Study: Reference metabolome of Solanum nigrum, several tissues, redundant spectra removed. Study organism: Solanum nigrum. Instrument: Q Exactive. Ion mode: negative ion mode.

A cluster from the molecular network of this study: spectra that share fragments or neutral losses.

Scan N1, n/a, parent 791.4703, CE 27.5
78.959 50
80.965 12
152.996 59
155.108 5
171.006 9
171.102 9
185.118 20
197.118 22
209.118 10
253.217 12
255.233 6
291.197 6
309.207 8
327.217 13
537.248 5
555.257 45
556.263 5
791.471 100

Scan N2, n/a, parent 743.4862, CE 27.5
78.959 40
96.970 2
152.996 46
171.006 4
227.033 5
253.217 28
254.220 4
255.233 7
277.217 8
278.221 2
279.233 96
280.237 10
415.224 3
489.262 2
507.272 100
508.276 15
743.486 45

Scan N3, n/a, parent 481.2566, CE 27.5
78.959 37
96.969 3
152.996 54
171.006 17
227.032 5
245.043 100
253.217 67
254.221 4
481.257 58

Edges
N2 = N3 +C18H30O (262.230)
N1 = N2 +O3 (47.984)

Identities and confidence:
N2: Level 3: PG 16:1_18:2 | C40H73O10P | [M-H]-.
N3: lysophosphatidylglycerol; LPG 16:1; C22H43O9P; [M-H]-.
N1: C40H72O13P-; most likely C40H73O13P as [M-H]-. No structure assigned. Likely class: Glycerophospholipids. Estimated probability 0.96.
